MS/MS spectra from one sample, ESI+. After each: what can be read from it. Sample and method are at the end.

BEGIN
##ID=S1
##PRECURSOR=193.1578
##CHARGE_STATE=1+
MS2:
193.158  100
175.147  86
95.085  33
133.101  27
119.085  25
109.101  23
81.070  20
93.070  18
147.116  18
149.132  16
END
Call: The ion is C13H21O+. Possibly formed in the source. Confidence 1.00. Elutes at 496 s.
Peaks: m/z 193.158 C13H21O+ (precursor); m/z 175.147 C13H19+; m/z 149.132 C11H17+; m/z 147.116 C11H15+; m/z 133.101 C10H13+; m/z 119.085 C9H11+; m/z 109.101 C8H13+; m/z 95.085 C7H11+; m/z 93.070 C7H9+; m/z 81.070 C6H9+

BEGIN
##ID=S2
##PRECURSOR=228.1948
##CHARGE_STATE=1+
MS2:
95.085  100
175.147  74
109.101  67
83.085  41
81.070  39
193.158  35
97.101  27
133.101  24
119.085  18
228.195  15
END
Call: The ion is C13H26NO2+. Confidence 1.00. Elutes at 565 s.
Peaks: m/z 228.195 C13H26NO2+ (precursor); m/z 193.158 C13H21O+; m/z 175.147 C13H19+; m/z 133.101 C10H13+; m/z 119.085 C9H11+; m/z 109.101 C8H13+; m/z 97.101 C7H13+; m/z 95.085 C7H11+; m/z 83.085 C6H11+; m/z 81.070 C6H9+

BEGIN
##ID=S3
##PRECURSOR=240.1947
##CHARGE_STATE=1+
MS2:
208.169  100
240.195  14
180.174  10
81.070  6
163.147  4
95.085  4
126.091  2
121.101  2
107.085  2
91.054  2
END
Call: The ion is C14H26NO2+. Confidence 0.99. Elutes at 554 s.
Peaks: m/z 240.195 C14H26NO2+ (precursor); m/z 208.169 C13H22NO+; m/z 180.174 C12H22N+; m/z 81.070 C6H9+

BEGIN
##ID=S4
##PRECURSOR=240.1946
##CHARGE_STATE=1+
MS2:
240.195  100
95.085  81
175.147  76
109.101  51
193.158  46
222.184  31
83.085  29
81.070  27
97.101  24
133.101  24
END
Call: The ion is C14H26NO2+. Confidence 1.00. Elutes at 540 s.
Peaks: m/z 240.195 C14H26NO2+ (precursor); m/z 222.184 C14H24NO+; m/z 193.158 C13H21O+; m/z 175.147 C13H19+; m/z 109.101 C8H13+; m/z 97.101 C7H13+; m/z 95.085 C7H11+; m/z 83.085 C6H11+; m/z 81.070 C6H9+

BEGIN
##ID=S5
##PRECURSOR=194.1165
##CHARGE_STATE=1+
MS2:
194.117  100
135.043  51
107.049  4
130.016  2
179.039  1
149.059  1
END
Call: The ion is C11H16NO2+. Confidence 0.99. Elutes at 504 s.
Peaks: m/z 194.117 C11H16NO2+ (precursor); m/z 135.043 C8H7O2+; m/z 107.049 C7H7O+

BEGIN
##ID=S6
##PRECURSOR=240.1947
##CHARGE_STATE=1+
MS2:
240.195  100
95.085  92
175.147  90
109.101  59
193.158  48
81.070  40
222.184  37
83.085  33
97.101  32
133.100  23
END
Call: The ion is C14H26NO2+. Confidence 1.00. Elutes at 529 s.
Peaks: m/z 240.195 C14H26NO2+ (precursor); m/z 222.184 C14H24NO+; m/z 193.158 C13H21O+; m/z 175.147 C13H19+; m/z 109.101 C8H13+; m/z 97.101 C7H13+; m/z 95.085 C7H11+; m/z 83.085 C6H11+; m/z 81.070 C6H9+

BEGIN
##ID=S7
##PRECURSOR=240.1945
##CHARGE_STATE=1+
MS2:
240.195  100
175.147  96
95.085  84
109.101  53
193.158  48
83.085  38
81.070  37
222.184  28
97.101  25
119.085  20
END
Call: The ion is C14H26NO2+. Confidence 1.00. Elutes at 523 s.
Peaks: m/z 240.195 C14H26NO2+ (precursor); m/z 222.184 C14H24NO+; m/z 193.158 C13H21O+; m/z 175.147 C13H19+; m/z 119.085 C9H11+; m/z 109.101 C8H13+; m/z 97.101 C7H13+; m/z 95.085 C7H11+; m/z 83.085 C6H11+; m/z 81.070 C6H9+

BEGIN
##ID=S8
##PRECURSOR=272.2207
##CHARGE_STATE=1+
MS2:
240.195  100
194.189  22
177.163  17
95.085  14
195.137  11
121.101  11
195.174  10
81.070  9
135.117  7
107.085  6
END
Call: Ion C15H30NO3+, likely [M+H]+ of C15H29NO3; structure open. Confidence 0.99. Elutes at 577 s.
Peaks: m/z 240.195 C14H26NO2+; m/z 195.174 C13H23O+; m/z 195.137 C12H19O2+; m/z 194.189 C13H24N+; m/z 177.163 C13H21+; m/z 135.117 C10H15+; m/z 121.101 C9H13+; m/z 107.085 C8H11+; m/z 95.085 C7H11+; m/z 81.070 C6H9+

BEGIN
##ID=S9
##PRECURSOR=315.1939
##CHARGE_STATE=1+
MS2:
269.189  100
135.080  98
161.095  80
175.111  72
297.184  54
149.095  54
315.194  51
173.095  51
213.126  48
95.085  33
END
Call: The ion is C20H27O3+. Confidence 1.00. Elutes at 542 s.
Peaks: m/z 315.194 C20H27O3+ (precursor); m/z 297.184 C20H25O2+; m/z 269.189 C19H25O+; m/z 213.126 C15H17O+; m/z 175.111 C12H15O+; m/z 173.095 C12H13O+; m/z 161.095 C11H13O+; m/z 149.095 C10H13O+; m/z 135.080 C9H11O+; m/z 95.085 C7H11+

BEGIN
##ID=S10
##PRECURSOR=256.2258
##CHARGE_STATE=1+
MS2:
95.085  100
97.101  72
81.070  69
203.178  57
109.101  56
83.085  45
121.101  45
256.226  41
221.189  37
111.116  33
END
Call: The ion is C15H30NO2+. Confidence 0.99. Elutes at 571 s.
Peaks: m/z 256.226 C15H30NO2+ (precursor); m/z 221.189 C15H25O+; m/z 203.178 C15H23+; m/z 121.101 C9H13+; m/z 111.116 C8H15+; m/z 109.101 C8H13+; m/z 97.101 C7H13+; m/z 95.085 C7H11+; m/z 83.085 C6H11+; m/z 81.070 C6H9+

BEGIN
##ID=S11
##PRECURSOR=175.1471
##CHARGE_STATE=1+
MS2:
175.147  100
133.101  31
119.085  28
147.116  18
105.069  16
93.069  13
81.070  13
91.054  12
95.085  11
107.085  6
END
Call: The ion is C13H19+. Possibly formed in the source. Confidence 1.00. Elutes at 559 s.
Peaks: m/z 175.147 C13H19+ (precursor); m/z 147.116 C11H15+; m/z 133.101 C10H13+; m/z 119.085 C9H11+; m/z 107.085 C8H11+; m/z 105.069 C8H9+; m/z 95.085 C7H11+; m/z 93.069 C7H9+; m/z 91.054 C7H7+; m/z 81.070 C6H9+

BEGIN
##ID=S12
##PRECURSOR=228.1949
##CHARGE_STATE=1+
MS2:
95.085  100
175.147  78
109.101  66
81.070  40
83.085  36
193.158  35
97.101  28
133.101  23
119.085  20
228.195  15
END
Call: The ion is C13H26NO2+. Likely class: Fatty Acyls. Confidence 1.00. Elutes at 492 s.
Peaks: m/z 228.195 C13H26NO2+ (precursor); m/z 193.158 C13H21O+; m/z 175.147 C13H19+; m/z 133.101 C10H13+; m/z 119.085 C9H11+; m/z 109.101 C8H13+; m/z 97.101 C7H13+; m/z 95.085 C7H11+; m/z 83.085 C6H11+; m/z 81.070 C6H9+

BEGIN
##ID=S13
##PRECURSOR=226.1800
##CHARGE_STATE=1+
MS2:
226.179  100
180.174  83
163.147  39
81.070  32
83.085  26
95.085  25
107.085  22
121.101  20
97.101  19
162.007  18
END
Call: Level 3: related to the [M+H-H2O]+ ion of Brassylic acid, O=C(O)CCCCCCCCCCCC(=O)O, with +HN -O (-0.9840 Da). That gives C13H24NO2+. Treat the relationship as a lead only. Elutes at 543 s.
Peaks: m/z 226.179 C13H24NO2+ (precursor); m/z 180.174 C12H22N+; m/z 163.147 C12H19+; m/z 121.101 C9H13+; m/z 107.085 C8H11+; m/z 97.101 C7H13+; m/z 95.085 C7H11+; m/z 83.085 C6H11+; m/z 81.070 C6H9+

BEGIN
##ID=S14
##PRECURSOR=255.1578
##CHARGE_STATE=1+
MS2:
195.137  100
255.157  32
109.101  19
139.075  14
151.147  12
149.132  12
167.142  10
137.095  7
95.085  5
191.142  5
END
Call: The ion is C14H23O4+. Confidence 0.99. Elutes at 509 s.
Peaks: m/z 255.157 C14H23O4+ (precursor); m/z 195.137 C12H19O2+; m/z 191.142 C13H19O+; m/z 167.142 C11H19O+; m/z 151.147 C11H19+; m/z 149.132 C11H17+; m/z 139.075 C8H11O2+; m/z 137.095 C9H13O+; m/z 109.101 C8H13+; m/z 95.085 C7H11+

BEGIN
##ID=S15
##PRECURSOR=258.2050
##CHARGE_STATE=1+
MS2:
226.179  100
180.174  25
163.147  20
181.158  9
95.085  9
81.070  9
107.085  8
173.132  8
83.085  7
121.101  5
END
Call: The ion is C14H28NO3+. Likely class: Fatty Acyls. Confidence 1.00. Elutes at 548 s.
Peaks: m/z 226.179 C13H24NO2+; m/z 181.158 C12H21O+; m/z 180.174 C12H22N+; m/z 173.132 C13H17+; m/z 163.147 C12H19+; m/z 121.101 C9H13+; m/z 107.085 C8H11+; m/z 95.085 C7H11+; m/z 83.085 C6H11+; m/z 81.070 C6H9+

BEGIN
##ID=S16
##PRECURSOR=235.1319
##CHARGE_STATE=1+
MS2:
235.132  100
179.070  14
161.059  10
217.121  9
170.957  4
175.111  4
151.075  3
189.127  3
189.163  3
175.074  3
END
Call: The ion is C14H19O3+. Confidence 0.99. Elutes at 576 s.
Peaks: m/z 235.132 C14H19O3+ (precursor); m/z 217.121 C14H17O2+; m/z 189.127 C13H17O+; m/z 179.070 C10H11O3+; m/z 175.111 C12H15O+; m/z 175.074 C11H11O2+; m/z 161.059 C10H9O2+; m/z 151.075 C9H11O2+

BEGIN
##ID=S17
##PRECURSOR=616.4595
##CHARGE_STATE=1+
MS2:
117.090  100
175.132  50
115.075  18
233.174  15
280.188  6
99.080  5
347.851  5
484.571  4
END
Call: [M+NH4]+ of C30H62O11: PPG (10), CC(O)COC(C)COC(C)COC(C)COC(C)COC(C)COC(C)COC(C)COC(C)COC(C)CO, or an isomer much like it. Likely class: Organooxygen compounds. Confidence 0.93. Elutes at 544 s.
Structure candidates for C30H62O11 [M+NH4]+, most likely first: PPG (10), CC(O)COC(C)COC(C)COC(C)COC(C)COC(C)COC(C)COC(C)COC(C)COC(C)CO 0.47; CC(O)COC(C)COC(C)COC(C)COC(C)COCC(C)OCC(C)OCC(C)OCC(C)OCC(C)O 0.10; other 0.43
Peaks: m/z 233.174 C12H25O4+; m/z 175.132 C9H19O3+; m/z 117.090 C6H13O2+; m/z 115.075 C6H11O2+; m/z 99.080 C6H11O+

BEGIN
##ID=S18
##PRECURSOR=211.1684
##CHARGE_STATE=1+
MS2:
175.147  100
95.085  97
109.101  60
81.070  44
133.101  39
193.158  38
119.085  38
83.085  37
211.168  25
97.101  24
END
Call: The ion is C13H23O2+. Confidence 1.00. Elutes at 491 s.
Peaks: m/z 211.168 C13H23O2+ (precursor); m/z 193.158 C13H21O+; m/z 175.147 C13H19+; m/z 133.101 C10H13+; m/z 109.101 C8H13+; m/z 97.101 C7H13+; m/z 95.085 C7H11+; m/z 83.085 C6H11+; m/z 81.070 C6H9+

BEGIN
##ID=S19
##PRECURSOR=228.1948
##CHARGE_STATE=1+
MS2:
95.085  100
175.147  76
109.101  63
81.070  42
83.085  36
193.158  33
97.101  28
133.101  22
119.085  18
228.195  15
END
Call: The ion is C13H26NO2+. Likely class: Fatty Acyls. Confidence 1.00. Elutes at 497 s.
Peaks: m/z 228.195 C13H26NO2+ (precursor); m/z 193.158 C13H21O+; m/z 175.147 C13H19+; m/z 133.101 C10H13+; m/z 119.085 C9H11+; m/z 109.101 C8H13+; m/z 97.101 C7H13+; m/z 95.085 C7H11+; m/z 83.085 C6H11+; m/z 81.070 C6H9+

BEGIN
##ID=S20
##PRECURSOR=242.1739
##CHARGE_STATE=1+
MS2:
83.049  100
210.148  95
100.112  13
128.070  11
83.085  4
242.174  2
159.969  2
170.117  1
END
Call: The ion is C13H24NO3+. Confidence 0.99. Elutes at 500 s.
Peaks: m/z 242.174 C13H24NO3+ (precursor); m/z 210.148 C12H20NO2+; m/z 128.070 C6H10NO2+; m/z 100.112 C6H14N+; m/z 83.049 C5H7O+

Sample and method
Source given for the study: environmental samples
Instrument: Q Exactive
This injection: setting: Amazon rain-forest soil; method: C18 reverse phase, positive mode, Q Exactive; material: soil dissolved organic matter; extract: solid phase extraction (PPL), methanol
Dataset: Soil DOM
Tags: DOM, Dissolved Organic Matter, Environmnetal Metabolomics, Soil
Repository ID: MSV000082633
